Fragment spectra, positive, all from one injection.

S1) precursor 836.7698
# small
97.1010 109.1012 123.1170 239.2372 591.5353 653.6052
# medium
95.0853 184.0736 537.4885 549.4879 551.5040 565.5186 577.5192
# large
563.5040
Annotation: Level 3: TG 49:1 | C52H98O6 | [M+NH4]+. Only the total of carbons and double bonds is known. Retention 4257 s.
Peaks: 95.0853 C7H11+ | 97.1010 C7H13+ | 109.1012 C8H13+ | 123.1170 C9H15+ | 239.2372 C16H31O+ | 537.4885 C34H65O4+ | 549.4879 C35H65O4+ | 551.5040 C35H67O4+ | 563.5040 C36H67O4+ | 565.5186 C36H69O4+ | 577.5192 C37H69O4+ | 591.5353 C38H71O4+ | 653.6052 C41H81O5+

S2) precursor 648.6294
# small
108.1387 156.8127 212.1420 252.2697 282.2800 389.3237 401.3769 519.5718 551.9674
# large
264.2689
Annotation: Cer 18:1;O2/24:1, C42H81NO3, [M+H]+; ceramide by its class-specific fragments. Double-bond positions are not determined. Retention 3824 s.
Peaks: 252.2697 C17H34N+ | 264.2689 C18H34N+ | 282.2800 C18H36NO+

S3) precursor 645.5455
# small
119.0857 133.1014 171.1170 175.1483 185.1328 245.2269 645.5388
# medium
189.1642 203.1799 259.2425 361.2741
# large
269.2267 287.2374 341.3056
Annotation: Ion C41H73O5+, likely [M+H]+ of C41H72O5; structure open. Likely class: Glycerolipids. Estimated probability 1.00. Retention 3700 s.
Peaks: 119.0857 C9H11+ | 133.1014 C10H13+ | 171.1170 C13H15+ | 175.1483 C13H19+ | 185.1328 C14H17+ | 189.1642 C14H21+ | 203.1799 C15H23+ | 245.2269 C18H29+ | 259.2425 C19H31+ | 269.2267 C20H29+ | 287.2374 C20H31O+ | 341.3056 C21H41O3+ | 361.2741 C23H37O3+ | 645.5388 C41H73O5+ precursor

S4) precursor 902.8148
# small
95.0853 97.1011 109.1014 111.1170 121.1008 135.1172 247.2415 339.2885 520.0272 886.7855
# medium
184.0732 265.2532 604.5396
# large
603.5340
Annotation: [M+NH4]+ of TG 54:3, C57H104O6 (rule-based lipid annotation). Sum composition; the individual chains are not resolved. Retention 4284 s.
Peaks: 95.0853 C7H11+ | 97.1011 C7H13+ | 109.1014 C8H13+ | 111.1170 C8H15+ | 121.1008 C9H13+ | 135.1172 C10H15+ | 247.2415 C18H31+ | 265.2532 C18H33O+ | 339.2885 C21H39O3+ | 603.5340 C39H71O4+ | 886.7855 C56H104NO6+ (CH4 lost)

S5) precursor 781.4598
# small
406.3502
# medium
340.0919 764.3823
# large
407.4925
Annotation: Unknown. Retention 3952 s.

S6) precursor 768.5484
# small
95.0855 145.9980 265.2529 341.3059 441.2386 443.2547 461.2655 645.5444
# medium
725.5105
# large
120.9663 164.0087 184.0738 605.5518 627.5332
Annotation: Composition C41H80NNaO8P+; not identified further. Likely class: Glycerophospholipids. Estimated probability 0.97. Retention 3565 s.
Peaks: 145.9980 C2H6NNaO3P+ | 164.0087 C2H8NNaO4P+ | 265.2529 C18H33O+ | 341.3059 C21H41O3+ | 441.2386 C21H39NaO6P+ | 605.5518 C39H73O4+ | 627.5332 C39H72NaO4+ | 725.5105 C39H75NaO8P+ (C2H5N lost)

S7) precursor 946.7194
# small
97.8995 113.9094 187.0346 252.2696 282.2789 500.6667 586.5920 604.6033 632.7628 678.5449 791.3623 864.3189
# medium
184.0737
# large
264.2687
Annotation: Ion C52H100NO13+, likely [M+H]+ of C52H99NO13; structure open. Likely class: Sphingolipids. Estimated probability 0.96. Retention 3594 s.
Peaks: 184.0737 C9H12O4+• | 252.2696 C17H34N+ | 264.2687 C18H34N+ | 282.2789 C18H36NO+ | 604.6033 C40H78NO2+

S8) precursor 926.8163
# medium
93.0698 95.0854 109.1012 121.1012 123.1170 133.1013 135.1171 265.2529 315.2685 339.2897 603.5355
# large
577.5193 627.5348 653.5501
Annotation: [M+NH4]+ of TG 56:5, C59H104O6 (rule-based lipid annotation). Only the total of carbons and double bonds is known. Retention 4266 s.
Peaks: 93.0698 C7H9+ | 95.0854 C7H11+ | 109.1012 C8H13+ | 121.1012 C9H13+ | 123.1170 C9H15+ | 133.1013 C10H13+ | 135.1171 C10H15+ | 265.2529 C18H33O+ | 315.2685 C22H35O+ | 339.2897 C21H39O3+ | 577.5193 C37H69O4+ | 603.5355 C39H71O4+ | 627.5348 C41H71O4+ | 653.5501 C43H73O4+

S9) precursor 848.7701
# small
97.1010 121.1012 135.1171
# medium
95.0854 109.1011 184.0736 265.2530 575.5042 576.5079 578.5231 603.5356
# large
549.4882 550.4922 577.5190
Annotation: [M+NH4]+ of TG 50:2, C53H98O6 (rule-based lipid annotation). Only the total of carbons and double bonds is known. Retention 4234 s.
Peaks: 95.0854 C7H11+ | 97.1010 C7H13+ | 109.1011 C8H13+ | 121.1012 C9H13+ | 135.1171 C10H15+ | 265.2530 C18H33O+ | 549.4882 C35H65O4+ | 575.5042 C37H67O4+ | 577.5190 C37H69O4+ | 603.5356 C39H71O4+

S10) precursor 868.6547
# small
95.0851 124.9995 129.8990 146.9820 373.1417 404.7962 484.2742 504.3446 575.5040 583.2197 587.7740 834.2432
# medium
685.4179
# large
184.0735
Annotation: Not annotated. Retention 3467 s.

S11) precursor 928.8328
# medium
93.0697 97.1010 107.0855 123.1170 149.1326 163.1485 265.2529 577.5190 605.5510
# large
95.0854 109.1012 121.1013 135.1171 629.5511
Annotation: Lipid: TG 56:4 (C59H106O6, [M+NH4]+). Retention 4301 s.
Peaks: 93.0697 C7H9+ | 95.0854 C7H11+ | 97.1010 C7H13+ | 107.0855 C8H11+ | 109.1012 C8H13+ | 121.1013 C9H13+ | 123.1170 C9H15+ | 135.1171 C10H15+ | 149.1326 C11H17+ | 163.1485 C12H19+ | 265.2529 C18H33O+ | 577.5190 C37H69O4+ | 605.5510 C39H73O4+ | 629.5511 C41H73O4+

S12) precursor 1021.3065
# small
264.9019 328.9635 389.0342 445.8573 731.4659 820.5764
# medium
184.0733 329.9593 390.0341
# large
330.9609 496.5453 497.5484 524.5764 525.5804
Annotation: Unknown. Retention 4055 s.

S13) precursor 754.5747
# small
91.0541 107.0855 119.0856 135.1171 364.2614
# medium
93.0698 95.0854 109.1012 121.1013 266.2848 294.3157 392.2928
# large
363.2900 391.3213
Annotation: Composition C43H81NO7P+; not identified further. Likely class: Glycerophospholipids. Estimated probability 1.00. Retention 3597 s.
Peaks: 91.0541 C7H7+ | 93.0698 C7H9+ | 95.0854 C7H11+ | 107.0855 C8H11+ | 109.1012 C8H13+ | 119.0856 C9H11+ | 121.1013 C9H13+ | 135.1171 C10H15+ | 266.2848 C18H36N+ | 294.3157 C20H40N+ | 363.2900 C23H39O3+ | 364.2614 C18H39NO4P+ | 391.3213 C25H43O3+ | 392.2928 C20H43NO4P+

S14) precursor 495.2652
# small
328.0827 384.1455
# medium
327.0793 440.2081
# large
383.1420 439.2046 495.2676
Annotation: Composition C30H40O4P+; not identified further. Likely class: Organic phosphoric acids and derivatives. Estimated probability 1.00. Retention 3520 s.
Peaks: 327.0793 C18H16O4P+ | 383.1420 C22H24O4P+ | 439.2046 C26H32O4P+ (C4H8 lost) | 495.2676 C30H40O4P+ precursor

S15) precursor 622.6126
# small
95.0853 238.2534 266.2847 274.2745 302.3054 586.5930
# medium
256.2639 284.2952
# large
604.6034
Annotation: Ion C40H80NO3+, likely [M+H]+ of C40H79NO3; structure open. Likely class: Sphingolipids. Estimated probability 1.00. Retention 3752 s.
Peaks: 238.2534 C16H32N+ | 256.2639 C16H34NO+ | 266.2847 C18H36N+ | 274.2745 C16H36NO2+ | 284.2952 C18H38NO+ | 586.5930 C40H76NO+ (2 H2O lost) | 604.6034 C40H78NO2+ (H2O lost)

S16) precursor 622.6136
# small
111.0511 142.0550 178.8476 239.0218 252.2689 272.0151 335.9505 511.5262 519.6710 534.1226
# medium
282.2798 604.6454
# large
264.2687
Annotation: Cer 18:1;O2/22:0, C40H79NO3, [M+H]+; ceramide by its class-specific fragments. Retention 3827 s.
Peaks: 252.2689 C17H34N+ | 264.2687 C18H34N+ | 282.2798 C18H36NO+

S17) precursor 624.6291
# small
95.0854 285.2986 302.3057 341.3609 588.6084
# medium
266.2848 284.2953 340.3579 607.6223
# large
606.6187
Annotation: [M+H]+ of Cer 40:0;O2, C40H81NO3; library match, given at the level the spectrum supports. Sum composition; the individual chains are not resolved. (ceramide). Retention 3867 s.
Peaks: 95.0854 C7H11+ | 266.2848 C18H36N+ | 284.2953 C18H38NO+ | 302.3057 C18H40NO2+ | 340.3579 C22H46NO+ | 588.6084 C40H78NO+ (2 H2O lost) | 606.6187 C40H80NO2+ (H2O lost)

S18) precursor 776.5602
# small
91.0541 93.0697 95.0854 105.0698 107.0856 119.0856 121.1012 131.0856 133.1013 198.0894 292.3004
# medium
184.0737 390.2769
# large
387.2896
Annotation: Composition C45H79NO7P+; not identified further. Likely class: Glycerophospholipids. Estimated probability 1.00. Retention 3439 s.
Peaks: 91.0541 C7H7+ | 93.0697 C7H9+ | 95.0854 C7H11+ | 105.0698 C8H9+ | 119.0856 C9H11+ | 121.1012 C9H13+ | 133.1013 C10H13+ | 184.0737 C5H15NO4P+ | 292.3004 C20H38N+ | 387.2896 C25H39O3+ | 390.2769 C20H41NO4P+

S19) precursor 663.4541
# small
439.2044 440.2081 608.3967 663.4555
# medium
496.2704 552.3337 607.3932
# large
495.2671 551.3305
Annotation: [M+H]+, C42H63O4P, CC(C)(C)c1ccc(OP(=O)(Oc2ccc(C(C)(C)C)cc2C(C)(C)C)Oc2ccc(C(C)(C)C)cc2C(C)(C)C)c(C(C)(C)C)c1, Tris(2,4-di-tert-butylphenyl)phosphate [level 2] Isomers are not excluded. Class: Organic phosphoric acids and derivatives. Retention 3509 s.
Peaks: 439.2044 C26H32O4P+ | 495.2671 C30H40O4P+ | 551.3305 C34H48O4P+ | 607.3932 C38H56O4P+ (C4H8 lost) | 663.4555 C42H64O4P+ precursor

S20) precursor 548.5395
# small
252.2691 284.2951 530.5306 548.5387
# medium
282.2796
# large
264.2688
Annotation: Head-group and chain ions give ceramide: Cer 18:1;O2/18:0, C36H71NO3, [M+H-H2O]+. Double-bond positions are not determined. Retention 3524 s.
Peaks: 252.2691 C17H34N+ | 264.2688 C18H34N+ | 282.2796 C18H36NO+ | 548.5387 C36H70NO2+ precursor

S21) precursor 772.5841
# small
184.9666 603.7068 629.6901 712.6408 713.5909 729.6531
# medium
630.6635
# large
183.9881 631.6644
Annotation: Not annotated. Retention 3474 s.

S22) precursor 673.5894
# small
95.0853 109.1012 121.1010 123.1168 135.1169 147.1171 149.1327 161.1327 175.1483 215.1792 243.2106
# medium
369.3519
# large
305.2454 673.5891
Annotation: Ion C45H78NaO2+, likely [M+Na]+ of C45H78O2; structure open. Likely class: Steroids and steroid derivatives. Estimated probability 0.97. Retention 4402 s.
Peaks: 109.1012 C8H13+ | 135.1169 C10H15+ | 147.1171 C11H15+ | 149.1327 C11H17+ | 161.1327 C12H17+ | 175.1483 C13H19+ | 305.2454 C18H34NaO2+ | 369.3519 C27H45+ | 673.5891 C45H78NaO2+ precursor

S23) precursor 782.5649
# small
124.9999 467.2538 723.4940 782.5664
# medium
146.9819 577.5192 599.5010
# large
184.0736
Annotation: Composition C42H82NNaO8P+; not identified further. Likely class: Glycerophospholipids. Estimated probability 0.97. Retention 3540 s.
Peaks: 146.9819 C2H5NaO4P+ | 723.4940 C39H73NaO8P+ (C3H9N lost) | 782.5664 C42H82NNaO8P+ precursor

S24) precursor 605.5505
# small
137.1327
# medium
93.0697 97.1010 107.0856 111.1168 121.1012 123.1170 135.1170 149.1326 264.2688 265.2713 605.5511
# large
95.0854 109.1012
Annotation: Ion C39H73O4+, likely [M+H-H2O]+ of C39H74O5; structure open. Likely class: Glycerolipids. Estimated probability 0.93. Retention 3812 s.
Peaks: 93.0697 C7H9+ | 95.0854 C7H11+ | 97.1010 C7H13+ | 107.0856 C8H11+ | 109.1012 C8H13+ | 111.1168 C8H15+ | 121.1012 C9H13+ | 123.1170 C9H15+ | 135.1170 C10H15+ | 137.1327 C10H17+ | 149.1326 C11H17+ | 605.5511 C39H73O4+ precursor

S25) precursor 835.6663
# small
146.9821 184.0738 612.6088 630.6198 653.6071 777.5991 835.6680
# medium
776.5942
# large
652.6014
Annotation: Ion C47H93N2NaO6P+, likely [M+Na]+ of C47H93N2O6P; structure open. Likely class: Sphingolipids. Estimated probability 0.96. Retention 3868 s.
Peaks: 146.9821 C2H5NaO4P+ | 776.5942 C44H84NNaO6P+ (C3H9N lost) | 835.6680 C47H93N2NaO6P+ precursor

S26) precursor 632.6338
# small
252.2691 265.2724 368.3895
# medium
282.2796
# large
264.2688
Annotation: Fragments are those of a ceramide. Mass fits Cer 18:1;O2/24:0, C42H83NO3, as [M+H-H2O]+. Double-bond positions are not determined. Retention 3811 s.
Peaks: 252.2691 C17H34N+ | 264.2688 C18H34N+ | 282.2796 C18H36NO+

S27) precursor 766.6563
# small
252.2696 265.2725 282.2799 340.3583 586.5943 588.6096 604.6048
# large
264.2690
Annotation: Ion C46H88NO7+, likely [M+H-H2O]+ of C46H89NO8; structure open. Likely class: Sphingolipids. Estimated probability 0.99. Retention 3673 s.
Peaks: 252.2696 C17H34N+ | 264.2690 C18H34N+ | 282.2799 C18H36NO+ | 588.6096 C40H78NO+

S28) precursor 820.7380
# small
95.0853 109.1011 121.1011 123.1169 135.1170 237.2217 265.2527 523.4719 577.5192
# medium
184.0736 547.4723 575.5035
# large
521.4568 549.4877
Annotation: Lipid: TG 48:2 (C51H94O6, [M+NH4]+). Retention 4186 s.
Peaks: 95.0853 C7H11+ | 109.1011 C8H13+ | 121.1011 C9H13+ | 123.1169 C9H15+ | 135.1170 C10H15+ | 237.2217 C16H29O+ | 265.2527 C18H33O+ | 521.4568 C33H61O4+ | 523.4719 C33H63O4+ | 547.4723 C35H63O4+ | 549.4877 C35H65O4+ | 575.5035 C37H67O4+ | 577.5192 C37H69O4+

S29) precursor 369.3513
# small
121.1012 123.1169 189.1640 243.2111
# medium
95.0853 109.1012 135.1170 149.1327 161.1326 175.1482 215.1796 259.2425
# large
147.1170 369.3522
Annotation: Composition C27H45+; not identified further. Likely class: Steroids and steroid derivatives. Estimated probability 1.00. Retention 4285 s.
Peaks: 95.0853 C7H11+ | 109.1012 C8H13+ | 121.1012 C9H13+ | 123.1169 C9H15+ | 135.1170 C10H15+ | 147.1170 C11H15+ | 149.1327 C11H17+ | 161.1326 C12H17+ | 175.1482 C13H19+ | 189.1640 C14H21+ | 215.1796 C16H23+ | 243.2111 C18H27+ | 259.2425 C19H31+ | 369.3522 C27H45+ precursor

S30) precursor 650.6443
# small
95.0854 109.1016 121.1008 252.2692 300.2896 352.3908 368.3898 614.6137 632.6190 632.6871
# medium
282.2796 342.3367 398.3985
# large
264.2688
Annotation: Lipid: Cer 18:1;O2/24:0 (C42H83NO3, [M+H]+). Double-bond positions are not determined. Retention 3934 s.
Peaks: 252.2692 C17H34N+ | 264.2688 C18H34N+ | 282.2796 C18H36NO+ | 300.2896 C18H38NO2+ | 342.3367 C21H44NO2+ | 368.3898 C24H50NO+ | 398.3985 C25H52NO2+

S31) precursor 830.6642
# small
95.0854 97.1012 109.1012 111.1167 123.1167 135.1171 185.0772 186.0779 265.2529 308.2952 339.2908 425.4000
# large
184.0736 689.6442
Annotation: Composition C47H93NO8P+; not identified further. Likely class: Glycerophospholipids. Estimated probability 0.97. Retention 4030 s.
Peaks: 95.0854 C7H11+ | 184.0736 C5H15NO4P+ | 265.2529 C18H33O+ | 308.2952 C20H38NO+ | 689.6442 C45H85O4+

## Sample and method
Species: Homo sapiens
MS platform: LTQ Orbitrap Velos
Material: primary lung fibroblasts
Method: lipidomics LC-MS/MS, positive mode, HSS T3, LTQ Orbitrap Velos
Time: 24 h
Treatment: icMERS-CoV infection
Dataset: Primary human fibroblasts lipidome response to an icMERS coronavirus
